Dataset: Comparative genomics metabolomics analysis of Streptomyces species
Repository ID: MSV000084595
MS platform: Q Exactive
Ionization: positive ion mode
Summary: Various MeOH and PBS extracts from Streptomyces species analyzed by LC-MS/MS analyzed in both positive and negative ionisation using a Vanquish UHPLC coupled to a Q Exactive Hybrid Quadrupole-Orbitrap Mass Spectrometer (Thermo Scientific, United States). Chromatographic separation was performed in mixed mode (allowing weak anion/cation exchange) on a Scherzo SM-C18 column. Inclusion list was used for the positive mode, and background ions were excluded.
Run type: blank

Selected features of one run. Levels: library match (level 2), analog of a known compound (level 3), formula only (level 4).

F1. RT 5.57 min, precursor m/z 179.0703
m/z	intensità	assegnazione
91.055	16	C7H7+ (loss of C3H4O3)
105.071	13	C8H9+ (loss of C2H2O3)
107.050	24	C7H7O+ (loss of C3H4O2)
119.049	34	C8H7O+ (loss of C2H4O2)
123.045	10	C7H7O2+ (loss of C3H4O)
133.065	30	C9H9O+ (loss of CH2O2)
137.060	100	C8H9O2+ (loss of C2H2O)
147.044	20	C9H7O2+ (loss of CH4O)
161.060	72	C10H9O2+ (loss of H2O)
179.070	32	C10H11O3+ precursor
Assignment: Ion formula C10H11O3+; adduct and structure open.

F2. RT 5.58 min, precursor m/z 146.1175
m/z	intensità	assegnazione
72.045	17	C3H6NO+ (loss of C4H10O)
84.045	14	C4H6NO+ (loss of C3H10O)
86.097	100	C5H12N+ (loss of C2H4O2)
100.048	55
100.076	16	C5H10NO+ (loss of C2H6O)
104.107	37	C5H14NO+ (loss of C2H2O)
118.065	59
118.968	22
128.107	32	C7H14NO+ (loss of H2O)
146.118	20	C7H16NO2+ precursor
Assignment: Ion formula C7H16NO2+; adduct and structure open.

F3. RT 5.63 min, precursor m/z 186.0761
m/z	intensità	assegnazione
84.045	47	C4H6NO+
85.029	72	C4H5O2+
98.060	12	C5H8NO+ (loss of C3H4O3)
112.022	14
114.055	100	C5H8NO2+ (loss of C3H4O2)
126.055	77	C6H8NO2+ (loss of C2H4O2)
138.055	15	C7H8NO2+ (loss of CH4O2)
140.143	28
144.066	25	C6H10NO3+ (loss of C2H2O)
186.076	37	C8H12NO4+ precursor
Assignment: Ion formula C8H12NO4+; adduct and structure open.

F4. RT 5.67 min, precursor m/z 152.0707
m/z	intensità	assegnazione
81.034	28	C5H5O+ (loss of C3H5NO)
95.050	28	C6H7O+ (loss of C2H3NO)
107.050	100	C7H7O+ (loss of CH3NO)
107.086	21
109.102	24
110.060	80	C6H8NO+ (loss of C2H2O)
124.076	24	C7H10NO+ (loss of CO)
134.060	24	C8H8NO+ (loss of H2O)
135.081	27
152.071	96	C8H10NO2+ precursor
Assignment: Ion formula C8H10NO2+; adduct and structure open.

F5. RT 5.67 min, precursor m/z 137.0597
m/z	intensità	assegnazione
81.034	54	C5H5O+ (loss of C3H4O)
81.070	22	C6H9+ (loss of C2O2)
91.055	88	C7H7+ (loss of CH2O2)
93.070	15	C7H9+ (loss of CO2)
95.050	9	C6H7O+ (loss of C2H2O)
109.029	24	C6H5O2+ (loss of C2H4)
109.065	19	C7H9O+ (loss of CO)
119.049	28	C8H7O+ (loss of H2O)
127.039	51
137.060	100	C8H9O2+ precursor
Assignment: Ion formula C8H9O2+; adduct and structure open.

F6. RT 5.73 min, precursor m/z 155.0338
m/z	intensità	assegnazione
71.050	83	C4H7O+ (loss of C3O3)
72.938	10
81.034	100	C5H5O+ (loss of C2H2O3)
99.045	52	C5H7O2+ (loss of C2O2)
109.029	58	C6H5O2+ (loss of CH2O2)
113.964	11
127.039	25	C6H7O3+ (loss of CO)
131.974	9
137.023	12	C7H5O3+ (loss of H2O)
155.034	40	C7H7O4+ precursor
Assignment: Neutral formula C7H6O4 ([M+H]+); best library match patulin, SMILES C12=CC(=O)OC1=CCOC2O. Belongs to Pyrans.

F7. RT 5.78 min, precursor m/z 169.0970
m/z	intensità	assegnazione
70.066	66	C4H8N+ (loss of C4H5NO2)
72.045	8	C3H6NO+ (loss of C5H7NO)
81.071	12	C6H9+ (loss of C2H4N2O2)
98.061	21	C5H8NO+ (loss of C3H5NO)
109.065	7	C7H9O+ (loss of CH4N2O)
109.101	8
111.044	40	C6H7O2+ (loss of C2H6N2)
123.117	7
125.060	13	C7H9O2+ (loss of CH4N2)
169.097	100	C8H13N2O2+ precursor
Assignment: Ion formula C8H13N2O2+; adduct and structure open.

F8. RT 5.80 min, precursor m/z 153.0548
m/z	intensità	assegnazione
79.055	13	C6H7+ (loss of C2H2O3)
93.070	7
95.050	6	C6H7O+ (loss of C2H2O2)
107.050	30	C7H7O+ (loss of CH2O2)
107.086	10
111.044	8	C6H7O2+ (loss of C2H2O)
125.023	8	C6H5O3+ (loss of C2H4)
125.060	7	C7H9O2+ (loss of CO)
135.044	100	C8H7O2+ (loss of H2O)
153.054	14	C8H9O3+ precursor
Assignment: Ion formula C8H9O3+; adduct and structure open.

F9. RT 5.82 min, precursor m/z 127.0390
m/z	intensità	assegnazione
71.050	4
81.034	48	C5H5O+ (loss of CH2O2)
85.051	15
99.044	4	C5H7O2+ (loss of CO)
109.029	100	C6H5O2+ (loss of H2O)
127.039	53	C6H7O3+ precursor
Assignment: Ion formula C6H7O3+; adduct and structure open.

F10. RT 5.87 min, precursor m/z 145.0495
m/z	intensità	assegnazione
71.050	26	C4H7O+ (loss of C2H2O3)
81.034	11	C5H5O+ (loss of CH2O2 + H2O)
83.013	4	C4H3O2+ (loss of C2H6O2)
84.045	7
85.029	9	C4H5O2+ (loss of C2H4O2)
85.048	14
99.045	100	C5H7O2+ (loss of CH2O2)
122.020	20
127.039	23	C6H7O3+ (loss of H2O)
145.050	21	C6H9O4+ precursor
Assignment: Ion formula C6H9O4+; adduct and structure open.

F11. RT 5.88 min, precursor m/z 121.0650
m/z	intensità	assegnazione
77.039	1
79.055	2
84.960	4
91.055	32	C7H7+ (loss of CH2O)
93.070	45	C7H9+ (loss of CO)
95.050	20	C6H7O+ (loss of C2H2)
102.971	2
103.055	48	C8H7+ (loss of H2O)
105.045	3
121.065	100	C8H9O+ precursor
Assignment: Ion formula C8H9O+; adduct and structure open.

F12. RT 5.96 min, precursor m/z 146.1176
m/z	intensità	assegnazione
72.045	17	C3H6NO+ (loss of C4H10O)
86.097	100	C5H12N+ (loss of C2H4O2)
87.081	15	C5H11O+ (loss of C2H5NO)
100.048	51
100.076	16	C5H10NO+ (loss of C2H6O)
104.107	40	C5H14NO+ (loss of C2H2O)
118.065	71
118.968	22
128.107	27	C7H14NO+ (loss of H2O)
146.118	19	C7H16NO2+ precursor
Assignment: Ion formula C7H16NO2+; adduct and structure open.

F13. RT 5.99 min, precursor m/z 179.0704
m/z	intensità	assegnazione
91.055	13	C7H7+ (loss of C3H4O3)
105.070	16	C8H9+ (loss of C2H2O3)
107.050	25	C7H7O+ (loss of C3H4O2)
119.049	28	C8H7O+ (loss of C2H4O2)
133.065	31	C9H9O+ (loss of CH2O2)
137.060	100	C8H9O2+ (loss of C2H2O)
147.044	19	C9H7O2+ (loss of CH4O)
161.023	10
161.060	59	C10H9O2+ (loss of H2O)
179.070	32	C10H11O3+ precursor
Assignment: Ion formula C10H11O3+; adduct and structure open.

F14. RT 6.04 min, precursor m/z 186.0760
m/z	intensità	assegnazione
70.066	15	C4H8N+
84.045	52	C4H6NO+
85.029	66	C4H5O2+
86.097	14	C5H12N+ (loss of C3O4)
114.055	100	C5H8NO2+ (loss of C3H4O2)
126.055	78	C6H8NO2+ (loss of C2H4O2)
138.055	20	C7H8NO2+ (loss of CH4O2)
140.144	30
144.066	21	C6H10NO3+ (loss of C2H2O)
186.076	35	C8H12NO4+ precursor
Assignment: Ion formula C8H12NO4+; adduct and structure open.

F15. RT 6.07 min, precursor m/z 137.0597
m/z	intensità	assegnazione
79.055	9	C6H7+ (loss of C2H2O2)
81.034	46	C5H5O+ (loss of C3H4O)
81.070	24	C6H9+ (loss of C2O2)
91.055	86	C7H7+ (loss of CH2O2)
93.070	14	C7H9+ (loss of CO2)
109.029	24	C6H5O2+ (loss of C2H4)
109.065	17	C7H9O+ (loss of CO)
119.049	30	C8H7O+ (loss of H2O)
127.039	47
137.060	100	C8H9O2+ precursor
Assignment: Ion formula C8H9O2+; adduct and structure open.

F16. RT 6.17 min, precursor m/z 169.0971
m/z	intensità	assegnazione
70.066	71	C4H8N+ (loss of C4H5NO2)
72.045	6	C3H6NO+ (loss of C5H7NO)
81.070	9	C6H9+ (loss of C2H4N2O2)
98.060	18	C5H8NO+ (loss of C3H5NO)
109.101	8
111.044	36	C6H7O2+ (loss of C2H6N2)
125.060	10	C7H9O2+ (loss of CH4N2)
141.102	9	C7H13N2O+ (loss of CO)
151.039	6
169.097	100	C8H13N2O2+ precursor
Assignment: Ion formula C8H13N2O2+; adduct and structure open.

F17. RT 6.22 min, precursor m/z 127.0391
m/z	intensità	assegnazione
71.050	4
81.034	47	C5H5O+ (loss of CH2O2)
85.051	15
99.044	5	C5H7O2+ (loss of CO)
109.029	100	C6H5O2+ (loss of H2O)
127.039	53	C6H7O3+ precursor
Assignment: Ion formula C6H7O3+; adduct and structure open.

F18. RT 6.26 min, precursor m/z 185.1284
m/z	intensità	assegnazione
70.066	28	C4H8N+
84.045	29	C4H6NO+
86.097	100	C5H12N+ (loss of C4H5NO2)
112.113	26	C7H14N+ (loss of C2H3NO2)
114.092	21	C6H12NO+ (loss of C3H5NO)
116.972	28
117.980	22
140.107	49	C8H14NO+ (loss of CH3NO)
157.133	21	C8H17N2O+ (loss of CO)
185.128	45	C9H17N2O2+ precursor
Assignment: Ion formula C9H17N2O2+; adduct and structure open.

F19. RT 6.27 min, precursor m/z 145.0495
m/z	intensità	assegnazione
71.050	29	C4H7O+ (loss of C2H2O3)
81.034	11	C5H5O+ (loss of CH2O2 + H2O)
83.013	4
84.045	7
85.029	8	C4H5O2+ (loss of C2H4O2)
85.048	14
99.045	100	C5H7O2+ (loss of CH2O2)
122.019	21
127.039	23	C6H7O3+ (loss of H2O)
145.050	21	C6H9O4+ precursor
Assignment: Ion formula C6H9O4+; adduct and structure open.

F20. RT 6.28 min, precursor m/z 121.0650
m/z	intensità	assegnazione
79.055	2	C6H7+ (loss of C2H2O)
84.960	5
86.004	2
91.055	33	C7H7+ (loss of CH2O)
93.070	44	C7H9+ (loss of CO)
95.050	20	C6H7O+ (loss of C2H2)
102.971	1
103.055	48	C8H7+ (loss of H2O)
105.045	3
121.065	100	C8H9O+ precursor
Assignment: Ion formula C8H9O+; adduct and structure open.

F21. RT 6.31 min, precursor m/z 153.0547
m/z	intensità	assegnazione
79.055	13	C6H7+ (loss of C2H2O3)
93.071	7
95.050	5	C6H7O+ (loss of C2H2O2)
107.050	33	C7H7O+ (loss of CH2O2)
107.086	7
111.045	8	C6H7O2+ (loss of C2H2O)
125.024	9	C6H5O3+ (loss of C2H4)
125.060	5	C7H9O2+ (loss of CO)
135.044	100	C8H7O2+ (loss of H2O)
153.054	13	C8H9O3+ precursor
Assignment: Ion formula C8H9O3+; adduct and structure open.

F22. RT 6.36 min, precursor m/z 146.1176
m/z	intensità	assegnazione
84.045	16	C4H6NO+ (loss of C3H10O)
86.097	100	C5H12N+ (loss of C2H4O2)
100.048	61
100.076	16	C5H10NO+ (loss of C2H6O)
100.113	14	C6H14N+ (loss of CH2O2)
104.107	45	C5H14NO+ (loss of C2H2O)
118.065	73
118.968	22
128.107	30	C7H14NO+ (loss of H2O)
146.117	21	C7H16NO2+ precursor
Assignment: Ion formula C7H16NO2+; adduct and structure open.

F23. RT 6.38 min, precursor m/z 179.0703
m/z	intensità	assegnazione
91.055	15	C7H7+ (loss of C3H4O3)
105.070	15	C8H9+ (loss of C2H2O3)
107.050	24	C7H7O+ (loss of C3H4O2)
119.050	34	C8H7O+ (loss of C2H4O2)
133.065	34	C9H9O+ (loss of CH2O2)
137.060	100	C8H9O2+ (loss of C2H2O)
147.044	25	C9H7O2+ (loss of CH4O)
152.107	12
161.060	78	C10H9O2+ (loss of H2O)
179.070	28	C10H11O3+ precursor
Assignment: Ion formula C10H11O3+; adduct and structure open.

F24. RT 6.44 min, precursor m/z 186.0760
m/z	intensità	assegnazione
84.045	46	C4H6NO+
85.029	65	C4H5O2+
98.060	16	C5H8NO+ (loss of C3H4O3)
112.022	20
114.055	100	C5H8NO2+ (loss of C3H4O2)
126.055	92	C6H8NO2+ (loss of C2H4O2)
138.055	17	C7H8NO2+ (loss of CH4O2)
140.143	35
144.066	27	C6H10NO3+ (loss of C2H2O)
186.076	37	C8H12NO4+ precursor
Assignment: Ion formula C8H12NO4+; adduct and structure open.

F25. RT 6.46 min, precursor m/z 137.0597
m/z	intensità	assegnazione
81.034	50	C5H5O+ (loss of C3H4O)
81.070	22	C6H9+ (loss of C2O2)
91.055	90	C7H7+ (loss of CH2O2)
93.070	15	C7H9+ (loss of CO2)
109.029	22	C6H5O2+ (loss of C2H4)
109.065	18	C7H9O+ (loss of CO)
119.049	32	C8H7O+ (loss of H2O)
122.036	9
127.039	53
137.060	100	C8H9O2+ precursor
Assignment: Ion formula C8H9O2+; adduct and structure open.

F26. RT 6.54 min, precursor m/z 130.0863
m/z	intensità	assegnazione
70.066	10	C4H8N+ (loss of C2H4O2)
71.050	5	C4H7O+ (loss of C2H5NO)
84.045	100	C4H6NO+ (loss of C2H6O)
84.081	33	C5H10N+ (loss of CH2O2)
88.076	4
88.953	4
97.008	20
112.076	4	C6H10NO+ (loss of H2O)
120.024	5
130.086	24	C6H12NO2+ precursor
Assignment: Ion C6H12NO2+, likely [M+H]+ of C6H11NO2; structure open.

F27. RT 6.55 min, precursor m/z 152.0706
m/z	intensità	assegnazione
81.034	23	C5H5O+ (loss of C3H5NO)
95.050	27	C6H7O+ (loss of C2H3NO)
107.050	100	C7H7O+ (loss of CH3NO)
107.086	26
109.102	23
110.060	83	C6H8NO+ (loss of C2H2O)
124.076	22	C7H10NO+ (loss of CO)
134.060	23	C8H8NO+ (loss of H2O)
135.081	24
152.071	92	C8H10NO2+ precursor
Assignment: Ion formula C8H10NO2+; adduct and structure open.

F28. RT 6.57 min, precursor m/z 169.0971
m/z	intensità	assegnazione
70.066	73	C4H8N+ (loss of C4H5NO2)
81.070	14	C6H9+ (loss of C2H4N2O2)
98.061	23	C5H8NO+ (loss of C3H5NO)
109.065	8	C7H9O+ (loss of CH4N2O)
109.102	9
111.044	39	C6H7O2+ (loss of C2H6N2)
125.060	12	C7H9O2+ (loss of CH4N2)
141.102	10	C7H13N2O+ (loss of CO)
151.039	9
169.097	100	C8H13N2O2+ precursor
Assignment: Ion formula C8H13N2O2+; adduct and structure open.

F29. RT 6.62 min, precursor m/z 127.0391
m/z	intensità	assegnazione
71.050	4	C4H7O+ (loss of C2O2)
81.034	47	C5H5O+ (loss of CH2O2)
85.051	16
99.045	4	C5H7O2+ (loss of CO)
109.029	100	C6H5O2+ (loss of H2O)
127.039	54	C6H7O3+ precursor
Assignment: Ion formula C6H7O3+; adduct and structure open.

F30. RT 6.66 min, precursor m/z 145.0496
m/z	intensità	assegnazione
71.050	28	C4H7O+ (loss of C2H2O3)
81.034	11	C5H5O+ (loss of CH2O2 + H2O)
83.013	4	C4H3O2+ (loss of C2H6O2)
84.045	7
85.029	9	C4H5O2+ (loss of C2H4O2)
85.048	14
99.045	100	C5H7O2+ (loss of CH2O2)
122.020	21
127.039	23	C6H7O3+ (loss of H2O)
145.050	21	C6H9O4+ precursor
Assignment: Ion formula C6H9O4+; adduct and structure open.

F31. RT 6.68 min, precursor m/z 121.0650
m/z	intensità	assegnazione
77.039	2
79.055	2
84.960	5
91.055	33	C7H7+ (loss of CH2O)
93.070	46	C7H9+ (loss of CO)
95.050	20	C6H7O+ (loss of C2H2)
102.971	2
103.055	47	C8H7+ (loss of H2O)
105.045	3
121.065	100	C8H9O+ precursor
Assignment: Ion formula C8H9O+; adduct and structure open.

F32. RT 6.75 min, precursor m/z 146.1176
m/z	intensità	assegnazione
72.045	16	C3H6NO+ (loss of C4H10O)
84.045	18	C4H6NO+ (loss of C3H10O)
86.097	100	C5H12N+ (loss of C2H4O2)
100.048	54
100.076	19	C5H10NO+ (loss of C2H6O)
104.108	39	C5H14NO+ (loss of C2H2O)
118.065	74
118.968	24
128.107	37	C7H14NO+ (loss of H2O)
146.118	20	C7H16NO2+ precursor
Assignment: Ion formula C7H16NO2+; adduct and structure open.

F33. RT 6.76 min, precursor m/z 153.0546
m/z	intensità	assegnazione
79.055	13	C6H7+ (loss of C2H2O3)
95.050	7	C6H7O+ (loss of C2H2O2)
107.050	32	C7H7O+ (loss of CH2O2)
107.086	10
111.045	8	C6H7O2+ (loss of C2H2O)
111.081	5
125.024	9	C6H5O3+ (loss of C2H4)
125.060	7	C7H9O2+ (loss of CO)
135.044	100	C8H7O2+ (loss of H2O)
153.054	12	C8H9O3+ precursor
Assignment: Ion formula C8H9O3+; adduct and structure open.

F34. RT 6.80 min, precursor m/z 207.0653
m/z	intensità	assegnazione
105.070	33	C8H9+
133.065	41	C9H9O+ (loss of C2H2O3)
147.044	20	C9H7O2+ (loss of C2H4O2)
149.060	20	C9H9O2+ (loss of C2H2O2)
161.060	37	C10H9O2+ (loss of CH2O2)
179.070	20	C10H11O3+ (loss of CO)
179.118	26
189.007	18
189.054	35	C11H9O3+ (loss of H2O)
207.065	100	C11H11O4+ precursor
Assignment: Ion formula C11H11O4+; adduct and structure open.

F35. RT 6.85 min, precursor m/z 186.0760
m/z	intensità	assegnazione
84.045	53	C4H6NO+
85.029	74	C4H5O2+
98.060	21	C5H8NO+ (loss of C3H4O3)
112.022	54
114.055	100	C5H8NO2+ (loss of C3H4O2)
126.055	79	C6H8NO2+ (loss of C2H4O2)
140.016	18
140.143	32
144.066	28	C6H10NO3+ (loss of C2H2O)
186.076	37	C8H12NO4+ precursor
Assignment: Ion formula C8H12NO4+; adduct and structure open.

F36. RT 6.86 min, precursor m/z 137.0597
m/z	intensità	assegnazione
81.034	43	C5H5O+ (loss of C3H4O)
81.071	18	C6H9+ (loss of C2O2)
91.055	73	C7H7+ (loss of CH2O2)
93.070	13	C7H9+ (loss of CO2)
95.050	9	C6H7O+ (loss of C2H2O)
109.029	20	C6H5O2+ (loss of C2H4)
109.065	14	C7H9O+ (loss of CO)
119.049	28	C8H7O+ (loss of H2O)
127.039	44
137.060	100	C8H9O2+ precursor
Assignment: Ion formula C8H9O2+; adduct and structure open.

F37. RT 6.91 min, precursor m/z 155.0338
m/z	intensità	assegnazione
71.050	82	C4H7O+ (loss of C3O3)
72.938	10
81.034	100	C5H5O+ (loss of C2H2O3)
99.045	55	C5H7O2+ (loss of C2O2)
109.029	51	C6H5O2+ (loss of CH2O2)
113.964	11
127.039	27	C6H7O3+ (loss of CO)
131.974	10
137.023	14	C7H5O3+ (loss of H2O)
155.034	27	C7H7O4+ precursor
Assignment: Formula C7H6O4, ion [M+H]+. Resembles patulin (O=C1C=C2C(=CCOC2O)O1) but not peak for peak; possibly an isomer. Belongs to Organoheterocyclic compounds / Pyrans.

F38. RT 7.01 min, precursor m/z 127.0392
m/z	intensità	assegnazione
71.050	4	C4H7O+ (loss of C2O2)
81.034	46	C5H5O+ (loss of CH2O2)
85.051	15
99.044	5	C5H7O2+ (loss of CO)
109.029	100	C6H5O2+ (loss of H2O)
127.039	54	C6H7O3+ precursor
Assignment: Ion formula C6H7O3+; adduct and structure open.
